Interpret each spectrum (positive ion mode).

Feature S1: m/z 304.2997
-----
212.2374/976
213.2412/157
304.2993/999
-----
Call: Benzododecinium, CCCCCCCCCCCC[N+](C)(C)Cc1ccccc1 or a close isomer (C21H38N, [M]+). Likely class: Benzene and substituted derivatives. Observed at 9.7 min.
Peaks:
  304.2993: C21H38N+ (precursor)
  212.2374: C14H30N+
Possible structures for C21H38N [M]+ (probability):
  Benzododecinium, CCCCCCCCCCCC[N+](C)(C)Cc1ccccc1, p=0.94
  other, p=0.06

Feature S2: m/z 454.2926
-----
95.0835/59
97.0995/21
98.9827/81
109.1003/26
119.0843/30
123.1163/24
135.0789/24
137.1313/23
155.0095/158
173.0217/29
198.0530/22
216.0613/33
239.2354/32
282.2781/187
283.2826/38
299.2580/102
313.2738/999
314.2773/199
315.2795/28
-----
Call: Tentative: LPE 16:0 (C21H44NO7P, [M+H]+). Branching and the place of the chain on the backbone are not determined. Belongs to lysophosphatidylethanolamine. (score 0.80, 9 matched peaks). Observed at 10.6 min.
Peaks:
  313.2738: C19H37O3+
  282.2781: C18H36NO+
  239.2354: C16H31O+
  216.0613: C5H15NO6P+
  155.0095: C3H8O5P+
  123.1163: C9H15+
  109.1003: C8H13+
  95.0835: C7H11+

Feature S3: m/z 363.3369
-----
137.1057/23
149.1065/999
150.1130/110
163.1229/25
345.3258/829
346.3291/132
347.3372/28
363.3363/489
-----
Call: C23H43N2O+; most likely C23H42N2O as [M+H]+. No structure assigned. Observed at 10.8 min.
Peaks:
  363.3363: C23H43N2O+ (precursor)
  345.3258: C23H41N2+
  149.1065: C9H13N2+

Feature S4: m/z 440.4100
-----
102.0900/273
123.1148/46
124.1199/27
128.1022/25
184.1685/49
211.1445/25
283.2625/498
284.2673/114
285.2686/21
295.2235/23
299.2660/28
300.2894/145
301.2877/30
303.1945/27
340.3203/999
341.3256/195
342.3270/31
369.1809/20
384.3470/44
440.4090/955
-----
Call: C27H54NO3+; most likely C27H53NO3 as [M+H]+. No structure assigned. Observed at 11.0 min.
Peaks:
  440.4090: C27H54NO3+ (precursor)
  384.3470: C23H46NO3+
  340.3203: C21H42NO2+
  300.2894: C18H38NO2+
  283.2625: C18H35O2+
  184.1685: C11H22NO+
  123.1148: C9H15+
  102.0900: C5H12NO+
Possible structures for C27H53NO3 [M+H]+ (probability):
  CCCCCCCCCCCCCCCC(=O)OCCN1C(C)(C)CC(O)CC1(C)C (in silico), p=0.20
  other, p=0.80

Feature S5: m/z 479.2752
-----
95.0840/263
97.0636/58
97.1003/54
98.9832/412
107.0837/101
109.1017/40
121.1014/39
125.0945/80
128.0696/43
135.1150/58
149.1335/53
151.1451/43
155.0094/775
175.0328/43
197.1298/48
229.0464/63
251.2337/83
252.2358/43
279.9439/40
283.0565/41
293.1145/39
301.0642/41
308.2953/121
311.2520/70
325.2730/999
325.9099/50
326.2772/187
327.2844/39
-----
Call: Composition C23H44O8P+; not identified further. Likely class: Glycerophospholipids. Observed at 11.1 min.
Peaks:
  325.2730: C20H37O3+
  283.0565: C9H16O8P+
  251.2337: C17H31O+
  155.0094: C3H8O5P+
  149.1335: C11H17+
  135.1150: C10H15+
  125.0945: C8H13O+
  109.1017: C8H13+
  107.0837: C8H11+
  98.9832: H4O4P+
  97.1003: C7H13+
  97.0636: C6H9O+
  95.0840: C7H11+

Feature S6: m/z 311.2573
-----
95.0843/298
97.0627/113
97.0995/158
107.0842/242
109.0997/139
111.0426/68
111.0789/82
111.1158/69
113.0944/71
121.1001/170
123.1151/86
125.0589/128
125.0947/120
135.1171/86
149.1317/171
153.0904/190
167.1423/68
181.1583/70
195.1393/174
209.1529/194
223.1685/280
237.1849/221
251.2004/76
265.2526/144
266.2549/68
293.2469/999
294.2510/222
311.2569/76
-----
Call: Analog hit: Lactobacillic acid | CCCCCCC1CC1CCCCCCCCCC(=O)O | [M+H-H2O]+ | delta +31.9898 | +O2. Ion formula C19H35O3+. Treat the relationship as a lead only. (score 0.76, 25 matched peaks). Observed at 11.7 min.
Peaks:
  311.2569: C19H35O3+ (precursor)
  293.2469: C19H33O2+
  251.2004: C16H27O2+
  237.1849: C15H25O2+
  223.1685: C14H23O2+
  209.1529: C13H21O2+
  167.1423: C11H19O+
  153.0904: C9H13O2+
  149.1317: C11H17+
  135.1171: C10H15+
  125.0947: C8H13O+
  125.0589: C7H9O2+
  123.1151: C9H15+
  121.1001: C9H13+
  113.0944: C7H13O+
  111.1158: C8H15+
  111.0789: C7H11O+
  109.0997: C8H13+
  107.0842: C8H11+
  97.0995: C7H13+
  97.0627: C6H9O+
  95.0843: C7H11+

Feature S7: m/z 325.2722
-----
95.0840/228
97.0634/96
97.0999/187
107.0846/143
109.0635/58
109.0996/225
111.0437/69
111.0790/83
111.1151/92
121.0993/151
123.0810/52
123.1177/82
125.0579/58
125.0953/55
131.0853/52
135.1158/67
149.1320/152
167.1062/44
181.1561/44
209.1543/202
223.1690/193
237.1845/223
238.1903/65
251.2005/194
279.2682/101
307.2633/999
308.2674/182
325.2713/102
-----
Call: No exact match. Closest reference: Lactobacillic acid, CCCCCCC1CC1CCCCCCCCCC(=O)O ([M+H-H2O]+ 279.2682), shifted by +46.0055 (+CH2O2). That gives C20H37O3+. The scaffold is a hypothesis. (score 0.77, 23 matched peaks). Observed at 12.2 min.
Peaks:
  325.2713: C20H37O3+ (precursor)
  307.2633: C20H35O2+
  279.2682: C19H35O+
  251.2005: C16H27O2+
  237.1845: C15H25O2+
  223.1690: C14H23O2+
  209.1543: C13H21O2+
  167.1062: C10H15O2+
  149.1320: C11H17+
  135.1158: C10H15+
  125.0953: C8H13O+
  123.1177: C9H15+
  121.0993: C9H13+
  111.1151: C8H15+
  111.0790: C7H11O+
  109.0996: C8H13+
  107.0846: C8H11+
  97.0999: C7H13+
  97.0634: C6H9O+
  95.0840: C7H11+

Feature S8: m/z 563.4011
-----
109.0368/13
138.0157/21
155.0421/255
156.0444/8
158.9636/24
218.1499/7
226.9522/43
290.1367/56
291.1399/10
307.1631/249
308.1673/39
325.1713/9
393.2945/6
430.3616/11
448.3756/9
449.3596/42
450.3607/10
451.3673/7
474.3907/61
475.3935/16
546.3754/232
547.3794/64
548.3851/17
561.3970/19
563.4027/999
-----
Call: Best ion formula, uncertain: C30H56N2NaO6+. Observed at 14.6 min.
Peaks:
  546.3754: C30H53NNaO6+
  155.0421: C4H8N2NaO3+
  138.0157: C4H5NNaO3+
  109.0368: C3H6N2NaO+
Possible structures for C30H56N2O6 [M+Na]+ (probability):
  CCCCCCCCCCCCCCCC(=O)OC(CCCCCCC)CC(=O)NC(CC(N)=O)C(=O)O (in silico), p=0.13
  other, p=0.87

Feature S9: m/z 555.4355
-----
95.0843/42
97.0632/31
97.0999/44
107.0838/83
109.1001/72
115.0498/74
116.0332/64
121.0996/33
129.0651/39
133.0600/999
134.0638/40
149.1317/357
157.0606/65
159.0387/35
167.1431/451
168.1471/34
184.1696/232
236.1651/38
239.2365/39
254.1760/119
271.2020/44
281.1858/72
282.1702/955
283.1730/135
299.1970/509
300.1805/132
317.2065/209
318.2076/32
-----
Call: C31H59N2O6+; most likely C31H58N2O6 as [M+H]+. No structure assigned. Likely class: Carboxylic acids and derivatives. Observed at 14.9 min.
Peaks:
  317.2065: C15H29N2O5+
  300.1805: C15H26NO5+
  282.1702: C15H24NO4+
  184.1696: C11H22NO+
  167.1431: C11H19O+
  157.0606: C6H9N2O3+
  149.1317: C11H17+
  133.0600: C4H9N2O3+
  116.0332: C4H6NO3+
  115.0498: C4H7N2O2+
  109.1001: C8H13+
  107.0838: C8H11+
  97.0999: C7H13+
  95.0843: C7H11+
Possible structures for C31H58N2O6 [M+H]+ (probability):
  CCCCCCCCCCCCCCCC(=O)OC(CCCCCCCC)CC(=O)NC(CC(N)=O)C(=O)O (in silico), p=0.15
  other, p=0.85

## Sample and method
Species: Photorhabdus or Xenorhabdus
Acquired on: impact
Preparation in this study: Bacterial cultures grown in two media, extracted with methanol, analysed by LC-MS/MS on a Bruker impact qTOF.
Material: bacterial culture extract
Extract: methanol
Method: Bruker impact qTOF LC-MS/MS
Dataset: PhotoXeno Thai screen
Repository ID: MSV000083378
